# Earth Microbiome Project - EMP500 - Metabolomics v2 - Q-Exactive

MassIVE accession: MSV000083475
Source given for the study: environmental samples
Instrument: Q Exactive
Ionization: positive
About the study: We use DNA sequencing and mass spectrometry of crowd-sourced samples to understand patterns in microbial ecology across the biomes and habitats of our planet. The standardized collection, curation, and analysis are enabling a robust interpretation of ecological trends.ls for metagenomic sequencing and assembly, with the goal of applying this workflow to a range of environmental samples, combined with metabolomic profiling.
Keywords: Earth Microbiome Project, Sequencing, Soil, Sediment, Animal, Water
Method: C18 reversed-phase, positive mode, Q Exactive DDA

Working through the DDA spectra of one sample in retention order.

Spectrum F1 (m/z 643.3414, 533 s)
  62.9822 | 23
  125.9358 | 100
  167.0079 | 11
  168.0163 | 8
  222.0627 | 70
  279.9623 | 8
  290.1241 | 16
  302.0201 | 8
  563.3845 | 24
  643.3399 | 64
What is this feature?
Unassigned.

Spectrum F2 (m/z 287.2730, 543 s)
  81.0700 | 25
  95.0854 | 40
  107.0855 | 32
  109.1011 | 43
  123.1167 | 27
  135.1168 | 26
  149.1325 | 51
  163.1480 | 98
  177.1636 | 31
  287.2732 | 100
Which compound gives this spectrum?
Composition C21H35+; not identified further.
Peaks: 287.2732 precursor; 177.1636 C13H21+; 163.1480 C12H19+; 149.1325 C11H17+; 135.1168 C10H15+; 123.1167 C9H15+; 109.1011 C8H13+; 107.0855 C8H11+; 95.0854 C7H11+; 81.0700 C6H9+

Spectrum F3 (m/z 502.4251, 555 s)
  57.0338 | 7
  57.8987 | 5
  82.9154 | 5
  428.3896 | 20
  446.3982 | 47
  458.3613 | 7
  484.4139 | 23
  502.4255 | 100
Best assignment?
Ion C32H56NO3+, likely [M+H]+ of C32H55NO3; structure open.
Peaks: 502.4255 precursor; 484.4139 C32H54NO2+; 458.3613 C29H48NO3+; 446.3982 C29H52NO2+; 428.3896 C29H50NO+; 57.0338 C3H5O+
Ranked candidates for C32H55NO3 [M+H]+: 6% CCCCN(C)C(=O)CCCCCCCC1CC2CC(=O)CCC2(C)C2CCC3(C)C(O)CCC3C12; 4% CCCCCCCCCN(CC1(O)CCC2(C)C(CCC3C4CCC(=O)C4(C)CCC32)C1)C(=O)CC; 3% CCC(=O)NCCCCCCCCCCC1CC2CC(=O)CCC2(C)C2CCC3(C)C(O)CCC3C12 (in silico); 87% something else

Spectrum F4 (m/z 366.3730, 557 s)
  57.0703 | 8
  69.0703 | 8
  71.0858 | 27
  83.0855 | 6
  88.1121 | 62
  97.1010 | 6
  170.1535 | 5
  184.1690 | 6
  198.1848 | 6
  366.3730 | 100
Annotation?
Ion C24H48NO+, likely [M+H]+ of C24H47NO; structure open. Likely class: Fatty Acyls.
Peaks: 366.3730 precursor; 198.1848 C12H24NO+; 184.1690 C11H22NO+; 170.1535 C10H20NO+; 97.1010 C7H13+; 88.1121 C5H14N+; 83.0855 C6H11+; 71.0858 C5H11+; 69.0703 C5H9+; 57.0703 C4H9+
Ranked candidates for C24H47NO [M+H]+: 28% amylamine-C19:1, CCCCCCCCC=CCCCCCCCCC(=O)NCCCCC; 72% something else

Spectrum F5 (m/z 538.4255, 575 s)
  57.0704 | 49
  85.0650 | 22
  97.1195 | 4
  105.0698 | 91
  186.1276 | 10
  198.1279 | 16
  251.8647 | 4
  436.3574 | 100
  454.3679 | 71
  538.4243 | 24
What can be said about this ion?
Ion C35H56NO3+, likely [M+H]+ of C35H55NO3; structure open.
Peaks: 538.4243 precursor; 454.3679 C30H48NO2+; 436.3574 C30H46NO+; 198.1279 C14H16N+; 186.1276 C13H16N+; 105.0698 C8H9+; 85.0650 C5H9O+; 57.0704 C4H9+

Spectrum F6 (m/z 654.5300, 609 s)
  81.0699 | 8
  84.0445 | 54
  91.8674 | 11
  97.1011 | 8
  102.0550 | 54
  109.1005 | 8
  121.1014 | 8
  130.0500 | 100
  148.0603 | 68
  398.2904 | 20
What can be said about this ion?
Ion C38H72NO7+, likely [M+H]+ of C38H71NO7; structure open. Likely class: Carboxylic acids and derivatives.
Peaks: 398.2904 C22H40NO5+; 148.0603 C5H10NO4+; 130.0500 C5H8NO3+; 121.1014 C9H13+; 109.1005 C8H13+; 102.0550 C4H8NO2+; 97.1011 C7H13+; 84.0445 C4H6NO+; 81.0699 C6H9+
Ranked candidates for C38H71NO7 [M+H]+: 13% CCCCCCCCCCCCCCCC(=O)OCCCCCCCCCCCCCCCCC(=O)NC(CCC(=O)O)C(=O)O (in silico); 5% CCCCCCCCCCCCCCOC(=O)CCC(NC(=O)CCCC(=O)O)C(=O)OCCCCCCCCCCCCCC; 4% CCCCCCCCCCCCCCCC(=O)OC(CCCCCCCCCCCCCC)CC(=O)NC(CCC(=O)O)C(=O)O (in silico); 78% something else
